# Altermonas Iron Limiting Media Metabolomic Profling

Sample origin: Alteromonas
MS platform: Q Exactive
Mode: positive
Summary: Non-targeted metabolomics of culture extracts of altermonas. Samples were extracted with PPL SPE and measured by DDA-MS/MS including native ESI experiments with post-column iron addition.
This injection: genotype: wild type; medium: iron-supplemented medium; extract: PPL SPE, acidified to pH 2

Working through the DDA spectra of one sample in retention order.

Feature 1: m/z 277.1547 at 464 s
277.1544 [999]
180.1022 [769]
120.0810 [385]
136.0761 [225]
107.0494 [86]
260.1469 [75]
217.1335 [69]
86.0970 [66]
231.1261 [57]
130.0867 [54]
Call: Ion formula probably C15H21N2O3+. (p = 0.68).
Annotated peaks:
- 277.1544 = precursor
- 217.1335 = C13H17N2O+ loss of C2H4O2
- 180.1022 = C10H14NO2+ loss of C5H7NO
- 136.0761 = C8H10NO+
- 130.0867 = C6H12NO2+
- 120.0810 = C8H10N+
- 107.0494 = C7H7O+
- 86.0970 = C5H12N+

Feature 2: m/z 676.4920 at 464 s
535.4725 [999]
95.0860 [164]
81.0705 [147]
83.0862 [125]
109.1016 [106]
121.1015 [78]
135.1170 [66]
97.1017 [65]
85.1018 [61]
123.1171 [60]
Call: Fragments are those of a phosphatidylethanolamine. Mass fits PE 31:1, C36H70NO8P, as [M+H]+.
Annotated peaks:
- 535.4725 = C34H63O4+
- 135.1170 = C10H15+
- 123.1171 = C9H15+
- 121.1015 = C9H13+
- 109.1016 = C8H13+
- 97.1017 = C7H13+
- 95.0860 = C7H11+
- 85.1018 = C6H13+
- 83.0862 = C6H11+
- 81.0705 = C6H9+

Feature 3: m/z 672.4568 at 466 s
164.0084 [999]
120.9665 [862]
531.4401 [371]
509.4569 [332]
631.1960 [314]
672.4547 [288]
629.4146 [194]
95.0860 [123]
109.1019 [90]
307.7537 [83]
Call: [M+Na]+ of PE 29:0, C34H68NO8P. (p = 0.97).
Annotated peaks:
- 672.4547 = precursor
- 629.4146 = C32H63NaO8P+ loss of C2H5N
- 531.4401 = C32H60NaO4+
- 164.0084 = C2H8NNaO4P+
- 109.1019 = C8H13+
- 95.0860 = C7H11+

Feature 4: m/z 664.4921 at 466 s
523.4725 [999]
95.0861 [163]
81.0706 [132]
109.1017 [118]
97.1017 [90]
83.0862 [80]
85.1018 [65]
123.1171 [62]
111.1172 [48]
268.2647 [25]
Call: Level 3: PE 30:0 | C35H70NO8P | [M+H]+. Sum composition; the individual chains are not resolved.
Annotated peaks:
- 523.4725 = C33H63O4+
- 123.1171 = C9H15+
- 111.1172 = C8H15+
- 109.1017 = C8H13+
- 97.1017 = C7H13+
- 95.0861 = C7H11+
- 85.1018 = C6H13+
- 83.0862 = C6H11+
- 81.0706 = C6H9+

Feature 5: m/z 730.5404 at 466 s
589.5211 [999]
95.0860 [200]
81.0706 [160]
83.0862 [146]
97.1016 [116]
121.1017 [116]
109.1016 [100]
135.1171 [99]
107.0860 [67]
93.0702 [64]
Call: Level 3: PE 35:2 | C40H76NO8P | [M+H]+.
Annotated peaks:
- 589.5211 = C38H69O4+
- 135.1171 = C10H15+
- 121.1017 = C9H13+
- 109.1016 = C8H13+
- 107.0860 = C8H11+
- 97.1016 = C7H13+
- 95.0860 = C7H11+
- 93.0702 = C7H9+
- 83.0862 = C6H11+
- 81.0706 = C6H9+

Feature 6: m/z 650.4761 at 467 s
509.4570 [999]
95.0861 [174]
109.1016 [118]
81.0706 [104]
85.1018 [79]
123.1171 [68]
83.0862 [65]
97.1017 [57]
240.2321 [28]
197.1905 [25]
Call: phosphatidylethanolamine; PE 29:0; C34H68NO8P; [M+H]+. Sum composition; the individual chains are not resolved.
Annotated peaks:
- 509.4570 = C32H61O4+
- 123.1171 = C9H15+
- 109.1016 = C8H13+
- 97.1017 = C7H13+
- 95.0861 = C7H11+
- 85.1018 = C6H13+
- 83.0862 = C6H11+
- 81.0706 = C6H9+

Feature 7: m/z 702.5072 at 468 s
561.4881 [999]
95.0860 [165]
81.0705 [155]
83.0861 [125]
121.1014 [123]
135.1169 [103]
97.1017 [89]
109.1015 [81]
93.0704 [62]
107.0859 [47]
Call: Fragments are those of a phosphatidylethanolamine. Mass fits PE 33:2, C38H72NO8P, as [M+H]+.
Annotated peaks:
- 561.4881 = C36H65O4+
- 135.1169 = C10H15+
- 121.1014 = C9H13+
- 109.1015 = C8H13+
- 107.0859 = C8H11+
- 97.1017 = C7H13+
- 95.0860 = C7H11+
- 93.0704 = C7H9+
- 83.0861 = C6H11+
- 81.0705 = C6H9+

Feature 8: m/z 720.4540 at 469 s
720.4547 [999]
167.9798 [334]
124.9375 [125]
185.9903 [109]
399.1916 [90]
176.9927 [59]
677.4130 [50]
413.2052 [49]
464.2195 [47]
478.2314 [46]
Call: No confident match or formula.

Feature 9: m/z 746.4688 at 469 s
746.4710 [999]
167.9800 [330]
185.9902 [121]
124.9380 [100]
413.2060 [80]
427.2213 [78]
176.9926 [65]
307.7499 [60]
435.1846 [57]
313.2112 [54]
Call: Unknown.

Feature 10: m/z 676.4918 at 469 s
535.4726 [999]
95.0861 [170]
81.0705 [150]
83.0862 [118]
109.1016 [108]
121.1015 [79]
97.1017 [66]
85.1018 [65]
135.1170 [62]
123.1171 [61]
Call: Fragments are those of a phosphatidylethanolamine. Mass fits PE 31:1, C36H70NO8P, as [M+H]+.
Annotated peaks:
- 535.4726 = C34H63O4+
- 135.1170 = C10H15+
- 123.1171 = C9H15+
- 121.1015 = C9H13+
- 109.1016 = C8H13+
- 97.1017 = C7H13+
- 95.0861 = C7H11+
- 85.1018 = C6H13+
- 83.0862 = C6H11+
- 81.0705 = C6H9+

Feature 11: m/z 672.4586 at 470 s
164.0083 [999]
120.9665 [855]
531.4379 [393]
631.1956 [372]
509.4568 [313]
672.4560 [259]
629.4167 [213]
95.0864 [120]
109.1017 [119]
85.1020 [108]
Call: [M+Na]+ of PE 29:0, C34H68NO8P. This ion alone may not settle the call. (p = 0.92).
Annotated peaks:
- 672.4560 = precursor
- 629.4167 = C32H63NaO8P+ loss of C2H5N
- 531.4379 = C32H60NaO4+
- 164.0083 = C2H8NNaO4P+
- 109.1017 = C8H13+
- 95.0864 = C7H11+
- 85.1020 = C6H13+

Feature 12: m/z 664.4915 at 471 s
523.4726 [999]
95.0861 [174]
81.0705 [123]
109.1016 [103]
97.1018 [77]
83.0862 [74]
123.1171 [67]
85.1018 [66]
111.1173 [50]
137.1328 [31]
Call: Level 3: PE 30:0 | C35H70NO8P | [M+H]+.
Annotated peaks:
- 523.4726 = C33H63O4+
- 123.1171 = C9H15+
- 111.1173 = C8H15+
- 109.1016 = C8H13+
- 97.1018 = C7H13+
- 95.0861 = C7H11+
- 85.1018 = C6H13+
- 83.0862 = C6H11+
- 81.0705 = C6H9+
